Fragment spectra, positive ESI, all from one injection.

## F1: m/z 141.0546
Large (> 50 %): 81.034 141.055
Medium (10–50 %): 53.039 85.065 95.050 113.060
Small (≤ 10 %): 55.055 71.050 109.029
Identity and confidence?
C7H9O3+; most likely C7H8O3 as [M+H]+. No structure assigned. Estimated probability 0.73. tR 1.2 min.
Possible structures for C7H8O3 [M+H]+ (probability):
- 15% COCc1ccc(C=O)o1
- 4% 4-methoxycyclohex-4-ene-1,2-dione, COC1=CCC(=O)C(=O)C1
- 3% 4-methoxycyclohex-4-ene-1,3-dione, COC1=CCC(=O)CC1=O
- 78% something else
Peak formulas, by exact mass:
- 53.039 = C4H5+ loss of C3H4O3
- 55.055 = C4H7+ loss of C3H2O3
- 71.050 = C4H7O+ loss of C3H2O2
- 81.034 = C5H5O+ loss of C2H4O2
- 85.065 = C5H9O+ loss of C2O2
- 95.050 = C6H7O+ loss of CH2O2
- 109.029 = C6H5O2+ loss of CH4O
- 113.060 = C6H9O2+ loss of CO
- 141.055 = C7H9O3+ (precursor)

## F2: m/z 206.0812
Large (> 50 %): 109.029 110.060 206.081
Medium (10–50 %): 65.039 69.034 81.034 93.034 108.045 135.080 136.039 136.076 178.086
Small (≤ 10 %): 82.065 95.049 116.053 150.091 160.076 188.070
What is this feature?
The ion is C11H12NO3+. Estimated probability 0.98. tR 1.2 min.
Possible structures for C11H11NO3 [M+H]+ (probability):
- 16% 1-(4-hydroxyphenyl)-3-methylpyrrolidine-2,5-dione, CC1CC(=O)N(c2ccc(O)cc2)C1=O
- 3% 1-(4-hydroxyphenyl)piperidine-2,6-dione, O=C1CCCC(=O)N1c1ccc(O)cc1
- 81% something else
Peak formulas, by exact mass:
- 65.039 = C5H5+ loss of C6H7NO3
- 69.034 = C4H5O+ loss of C7H7NO2
- 81.034 = C5H5O+ loss of C6H7NO2
- 82.065 = C5H8N+ loss of C6H4O3
- 93.034 = C6H5O+ loss of C5H7NO2
- 95.049 = C6H7O+ loss of C5H5NO2
- 108.045 = C6H6NO+ loss of C5H6O2
- 109.029 = C6H5O2+ loss of C5H7NO
- 110.060 = C6H8NO+ loss of C5H4O2
- 135.080 = C9H11O+ loss of C2HNO2
- 136.039 = C7H6NO2+ loss of C4H6O
- 136.076 = C8H10NO+ loss of C3H2O2
- 150.091 = C9H12NO+ loss of C2O2
- 160.076 = C10H10NO+ loss of CH2O2
- 178.086 = C10H12NO2+ loss of CO
- 188.070 = C11H10NO2+ loss of H2O
- 206.081 = C11H12NO3+ (precursor)

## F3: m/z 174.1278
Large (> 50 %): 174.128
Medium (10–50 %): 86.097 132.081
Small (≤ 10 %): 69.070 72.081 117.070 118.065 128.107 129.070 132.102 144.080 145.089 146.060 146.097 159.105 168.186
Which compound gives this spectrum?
The ion is C12H16N+. Estimated probability 1.00. tR 1.4 min.
Possible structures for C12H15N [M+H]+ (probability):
- 35% 2,2,4-Trimethyl-1,2-dihydroquinoline, CC1=CC(C)(C)Nc2ccccc21
- 65% something else
Peak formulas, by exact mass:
- 69.070 = C5H9+ loss of C7H7N
- 72.081 = C4H10N+ loss of C8H6
- 86.097 = C5H12N+ loss of C7H4
- 117.070 = C9H9+ loss of C3H7N
- 118.065 = C8H8N+ loss of C4H8
- 129.070 = C10H9+ loss of C2H7N
- 132.081 = C9H10N+ loss of C3H6
- 144.080 = C10H10N+ loss of C2H6
- 145.089 = C10H11N+•
- 146.097 = C10H12N+ loss of C2H4
- 159.105 = C11H13N+•
- 174.128 = C12H16N+ (precursor)

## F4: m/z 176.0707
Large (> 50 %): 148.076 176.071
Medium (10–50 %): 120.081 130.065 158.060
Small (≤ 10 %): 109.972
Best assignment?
The ion is C10H10NO2+. Estimated probability 1.00. tR 1.5 min.
Peak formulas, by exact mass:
- 120.081 = C8H10N+ loss of C2O2
- 130.065 = C9H8N+ loss of CH2O2
- 148.076 = C9H10NO+ loss of CO
- 158.060 = C10H8NO+ loss of H2O
- 176.071 = C10H10NO2+ (precursor)

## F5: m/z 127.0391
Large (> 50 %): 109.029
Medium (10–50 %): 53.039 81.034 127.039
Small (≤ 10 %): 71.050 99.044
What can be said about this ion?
The ion is C6H7O3+. Possibly formed in the source. Estimated probability 1.00. tR 1.6 min.
Peak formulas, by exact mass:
- 53.039 = C4H5+ loss of C2H2O3
- 71.050 = C4H7O+ loss of C2O2
- 81.034 = C5H5O+ loss of CH2O2
- 99.044 = C5H7O2+ loss of CO
- 109.029 = C6H5O2+ loss of H2O
- 127.039 = C6H7O3+ (precursor)

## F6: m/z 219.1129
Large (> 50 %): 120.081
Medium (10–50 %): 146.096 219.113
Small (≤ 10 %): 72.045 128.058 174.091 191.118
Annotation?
The ion is C12H15N2O2+. Likely class: Carboxylic acids and derivatives. Estimated probability 1.00. tR 1.6 min.
Possible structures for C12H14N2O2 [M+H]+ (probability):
- 46% Cyclo(L-Phe-Ala), CC1NC(=O)C(Cc2ccccc2)NC1=O
- 54% something else
Peak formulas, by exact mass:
- 72.045 = C3H6NO+ loss of C9H9NO
- 120.081 = C8H10N+ loss of C4H5NO2
- 146.096 = C10H12N+ loss of C2H3NO2
- 174.091 = C11H12NO+ loss of CH3NO
- 191.118 = C11H15N2O+ loss of CO
- 219.113 = C12H15N2O2+ (precursor)

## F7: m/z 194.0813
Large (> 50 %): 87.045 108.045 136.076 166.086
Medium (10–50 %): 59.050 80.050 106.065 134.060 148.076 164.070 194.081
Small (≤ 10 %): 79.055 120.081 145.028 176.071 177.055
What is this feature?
The ion is C10H12NO3+. Estimated probability 1.00. tR 1.6 min.
Possible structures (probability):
- 19% 4-[2-formyl-5-(hydroxymethyl)pyrrol-1-yl]butanoic acid, O=Cc1ccc(CO)n1CCCC(=O)O as [M+H-H2O]+
- 4% CCC1C(=O)OCc2ccc(C=O)n21 as [M+H]+
- 77% something else
Peak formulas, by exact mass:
- 59.050 = C3H7O+ loss of C7H5NO2
- 79.055 = C6H7+ loss of C4H5NO3
- 80.050 = C5H6N+ loss of C5H6O3
- 87.045 = C4H7O2+ loss of C6H5NO
- 106.065 = C7H8N+ loss of C3H4O3
- 108.045 = C6H6NO+ loss of C4H6O2
- 120.081 = C8H10N+ loss of C2H2O3
- 134.060 = C8H8NO+ loss of C2H4O2
- 136.076 = C8H10NO+ loss of C2H2O2
- 145.028 = C9H5O2+ loss of CH7NO
- 148.076 = C9H10NO+ loss of CH2O2
- 164.070 = C9H10NO2+ loss of CH2O
- 166.086 = C9H12NO2+ loss of CO
- 176.071 = C10H10NO2+ loss of H2O
- 177.055 = C10H9O3+ loss of NH3
- 194.081 = C10H12NO3+ (precursor)

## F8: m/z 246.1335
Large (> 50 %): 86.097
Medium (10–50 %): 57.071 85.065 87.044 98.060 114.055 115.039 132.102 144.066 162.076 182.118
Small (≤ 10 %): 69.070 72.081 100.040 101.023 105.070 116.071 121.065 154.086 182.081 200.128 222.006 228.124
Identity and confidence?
C11H20NO5+; most likely C11H19NO5 as [M+H]+. No structure assigned. Likely class: Carboxylic acids and derivatives. Estimated probability 0.99. tR 1.6 min.
Peak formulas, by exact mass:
- 57.071 = C4H9+ loss of C7H11NO5
- 69.070 = C5H9+ loss of C6H11NO5
- 72.081 = C4H10N+ loss of C7H10O5
- 85.065 = C5H9O+ loss of C6H11NO4
- 86.097 = C5H12N+ loss of C6H8O5
- 87.044 = C4H7O2+ loss of C7H13NO3
- 98.060 = C5H8NO+ loss of C6H12O4
- 100.040 = C4H6NO2+ loss of C7H14O3
- 101.023 = C4H5O3+ loss of C7H15NO2
- 105.070 = C8H9+ loss of C3H11NO5
- 114.055 = C5H8NO2+ loss of C6H12O3
- 115.039 = C5H7O3+ loss of C6H13NO2
- 116.071 = C5H10NO2+ loss of C6H10O3
- 121.065 = C8H9O+ loss of C3H11NO4
- 132.102 = C6H14NO2+ loss of C5H6O3
- 144.066 = C6H10NO3+ loss of C5H10O2
- 154.086 = C8H12NO2+ loss of C3H8O3
- 162.076 = C6H12NO4+ loss of C5H8O
- 182.081 = C9H12NO3+ loss of C2H8O2
- 182.118 = C10H16NO2+ loss of CH2O2 + H2O
- 200.128 = C10H18NO3+ loss of CH2O2
- 228.124 = C11H18NO4+ loss of H2O

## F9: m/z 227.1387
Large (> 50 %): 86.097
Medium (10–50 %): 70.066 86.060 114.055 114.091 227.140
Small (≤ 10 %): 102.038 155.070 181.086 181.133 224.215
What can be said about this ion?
C11H19N2O3+; most likely C11H18N2O3 as [M+H]+. No structure assigned. Likely class: Carboxylic acids and derivatives. Estimated probability 0.80. tR 1.6 min.
Possible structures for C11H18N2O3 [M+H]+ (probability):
- 15% cyclo(L-Leu-L-4-Hyp), CC(C)CC1NC(=O)C2CC(O)CN2C1=O
- 11% CC(C)CC1NC(=O)C2C(O)CCN2C1=O
- 6% CCC(C)C1NC(=O)C2CC(O)CN2C1=O
- 4% CCC(C)C1NC(=O)C2C(O)CCN2C1=O
- 3% CC(C)CC1N=C(O)C2CCC(O)N2C1=O
- 61% something else
Peak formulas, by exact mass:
- 70.066 = C4H8N+ loss of C7H11NO3
- 86.060 = C4H8NO+ loss of C7H11NO2
- 86.097 = C5H12N+ loss of C6H7NO3
- 114.055 = C5H8NO2+ loss of C6H11NO
- 114.091 = C6H12NO+ loss of C5H7NO2
- 155.070 = C8H11O3+ loss of C3H8N2
- 181.086 = C10H13O3+ loss of CH6N2
- 181.133 = C10H17N2O+ loss of CH2O2
- 227.140 = C11H19N2O3+ (precursor)

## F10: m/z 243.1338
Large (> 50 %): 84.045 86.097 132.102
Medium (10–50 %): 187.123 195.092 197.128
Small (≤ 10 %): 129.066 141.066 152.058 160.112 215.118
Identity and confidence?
The ion is C11H19N2O4+. Likely class: Carboxylic acids and derivatives. Estimated probability 1.00. tR 1.6 min.
Peak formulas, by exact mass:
- 84.045 = C4H6NO+ loss of C7H13NO3
- 86.097 = C5H12N+ loss of C6H7NO4
- 129.066 = C5H9N2O2+ loss of C6H10O2
- 132.102 = C6H14NO2+ loss of C5H5NO2
- 141.066 = C6H9N2O2+ loss of C5H10O2
- 197.128 = C10H17N2O2+ loss of CH2O2

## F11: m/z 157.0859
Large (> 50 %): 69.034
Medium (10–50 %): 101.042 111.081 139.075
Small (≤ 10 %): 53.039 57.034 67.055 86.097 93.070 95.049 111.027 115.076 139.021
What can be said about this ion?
The ion is C8H13O3+. Estimated probability 1.00. tR 1.6 min.
Peak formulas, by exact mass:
- 53.039 = C4H5+ loss of C4H8O3
- 57.034 = C3H5O+ loss of C5H8O2
- 67.055 = C5H7+ loss of C3H6O3
- 69.034 = C4H5O+ loss of C4H8O2
- 93.070 = C7H9+ loss of CH2O2 + H2O
- 95.049 = C6H7O+ loss of C2H6O2
- 111.081 = C7H11O+ loss of CH2O2
- 115.076 = C6H11O2+ loss of C2H2O
- 139.075 = C8H11O2+ loss of H2O

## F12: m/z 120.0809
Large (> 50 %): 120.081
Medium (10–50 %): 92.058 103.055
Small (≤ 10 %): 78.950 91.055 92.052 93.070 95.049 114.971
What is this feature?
The ion is C8H10N+. Estimated probability 1.00. tR 1.6 min.
Peak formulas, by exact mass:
- 91.055 = C7H7+ loss of CH3N
- 93.070 = C7H9+ loss of HCN
- 103.055 = C8H7+ loss of NH3
- 120.081 = C8H10N+ (precursor)

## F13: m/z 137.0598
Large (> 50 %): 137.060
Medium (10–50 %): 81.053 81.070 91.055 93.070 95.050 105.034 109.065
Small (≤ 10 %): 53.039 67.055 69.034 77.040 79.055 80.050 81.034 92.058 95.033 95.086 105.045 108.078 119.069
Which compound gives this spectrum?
C8H9O2+; most likely C8H8O2 as [M+H]+. No structure assigned. Estimated probability 0.95. tR 1.7 min.
Possible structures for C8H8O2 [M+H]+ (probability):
- 46% Methyl benzoate, COC(=O)c1ccccc1
- 54% something else
Peak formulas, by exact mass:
- 53.039 = C4H5+ loss of C4H4O2
- 67.055 = C5H7+ loss of C3H2O2
- 69.034 = C4H5O+ loss of C4H4O
- 77.040 = C6H5+ loss of C2H4O2
- 79.055 = C6H7+ loss of C2H2O2
- 81.034 = C5H5O+ loss of C3H4O
- 81.070 = C6H9+ loss of C2O2
- 91.055 = C7H7+ loss of CH2O2
- 93.070 = C7H9+ loss of CO2
- 95.050 = C6H7O+ loss of C2H2O
- 105.034 = C7H5O+ loss of CH4O
- 109.065 = C7H9O+ loss of CO
- 137.060 = C8H9O2+ (precursor)

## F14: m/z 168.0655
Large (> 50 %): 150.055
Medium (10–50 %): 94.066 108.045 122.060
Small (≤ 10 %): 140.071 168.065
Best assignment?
C8H10NO3+; most likely C8H9NO3 as [M+H]+. No structure assigned. Estimated probability 0.89. tR 1.7 min.
Peak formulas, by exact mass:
- 94.066 = C6H8N+ loss of C2H2O3
- 108.045 = C6H6NO+ loss of C2H4O2
- 122.060 = C7H8NO+ loss of CH2O2
- 140.071 = C7H10NO2+ loss of CO
- 150.055 = C8H8NO2+ loss of H2O
- 168.065 = C8H10NO3+ (precursor)

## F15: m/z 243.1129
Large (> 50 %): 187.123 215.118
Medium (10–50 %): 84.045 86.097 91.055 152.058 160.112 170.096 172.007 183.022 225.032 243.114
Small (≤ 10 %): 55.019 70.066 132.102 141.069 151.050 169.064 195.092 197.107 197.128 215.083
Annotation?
Ion formula probably C14H15N2O2+. Likely class: Carboxylic acids and derivatives. Estimated probability 0.72. tR 1.7 min.
Peak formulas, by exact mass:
- 55.019 = C3H3O+ loss of C11H12N2O
- 70.066 = C4H8N+ loss of C10H7NO2
- 84.045 = C4H6NO+ loss of C10H9NO
- 91.055 = C7H7+ loss of C7H8N2O2
- 141.069 = C11H9+ loss of C3H6N2O2
- 151.050 = C7H7N2O2+ loss of C7H8
- 152.058 = C7H8N2O2+•
- 160.112 = C11H14N+ loss of C3HNO2
- 169.064 = C12H9O+ loss of C2H6N2O
- 170.096 = C12H12N+ loss of C2H3NO2
- 187.123 = C12H15N2+ loss of C2O2
- 195.092 = C13H11N2+ loss of CH4O2
- 197.107 = C13H13N2+ loss of CH2O2
- 215.083 = C12H11N2O2+ loss of C2H4
- 215.118 = C13H15N2O+ loss of CO
- 243.114 = C14H15N2O2+ (precursor)

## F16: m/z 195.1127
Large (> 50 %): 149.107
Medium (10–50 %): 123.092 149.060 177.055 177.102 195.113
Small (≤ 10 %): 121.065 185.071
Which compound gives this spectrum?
The ion is C10H15N2O2+. Estimated probability 1.00. tR 1.7 min.
Possible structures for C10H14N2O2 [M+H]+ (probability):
- 10% 3-ethyl-4-(1H-imidazol-5-ylmethyl)oxolan-2-one, CCC1C(=O)OCC1Cc1cnc[nH]1
- 90% something else
Peak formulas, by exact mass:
- 121.065 = C8H9O+ loss of C2H6N2O
- 123.092 = C7H11N2+ loss of C3H4O2
- 149.060 = C9H9O2+ loss of CH6N2
- 149.107 = C9H13N2+ loss of CH2O2
- 177.102 = C10H13N2O+ loss of H2O
- 195.113 = C10H15N2O2+ (precursor)

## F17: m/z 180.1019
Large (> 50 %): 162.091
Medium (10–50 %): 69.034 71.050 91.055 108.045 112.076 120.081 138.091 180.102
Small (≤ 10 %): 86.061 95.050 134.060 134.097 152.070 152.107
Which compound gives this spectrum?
C10H14NO2+; most likely C10H13NO2 as [M+H]+. No structure assigned. Estimated probability 0.92. tR 1.8 min.
Peak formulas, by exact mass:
- 69.034 = C4H5O+ loss of C6H9NO
- 71.050 = C4H7O+ loss of C6H7NO
- 86.061 = C4H8NO+ loss of C6H6O
- 91.055 = C7H7+ loss of C3H7NO2
- 95.050 = C6H7O+ loss of C4H7NO
- 108.045 = C6H6NO+ loss of C4H8O
- 112.076 = C6H10NO+ loss of C4H4O
- 120.081 = C8H10N+ loss of C2H4O2
- 134.060 = C8H8NO+ loss of C2H6O
- 134.097 = C9H12N+ loss of CH2O2
- 138.091 = C8H12NO+ loss of C2H2O
- 152.070 = C8H10NO2+ loss of C2H4
- 152.107 = C9H14NO+ loss of CO
- 162.091 = C10H12NO+ loss of H2O
- 180.102 = C10H14NO2+ (precursor)

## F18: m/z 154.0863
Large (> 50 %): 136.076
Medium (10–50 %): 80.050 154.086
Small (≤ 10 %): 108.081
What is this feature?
The ion is C8H12NO2+. Estimated probability 1.00. tR 1.8 min.
Peak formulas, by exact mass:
- 80.050 = C5H6N+ loss of C3H6O2
- 108.081 = C7H10N+ loss of CH2O2
- 136.076 = C8H10NO+ loss of H2O
- 154.086 = C8H12NO2+ (precursor)

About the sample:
The study covers: Botrytis cinerea, Bacillus subtilis
Instrument: Q Exactive HF
Study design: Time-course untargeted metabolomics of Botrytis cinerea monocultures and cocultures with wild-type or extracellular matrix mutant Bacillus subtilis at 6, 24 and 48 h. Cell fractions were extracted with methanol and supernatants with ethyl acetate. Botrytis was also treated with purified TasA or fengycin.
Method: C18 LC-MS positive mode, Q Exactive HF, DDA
Study: Botrytis-Bacillus - Interaction
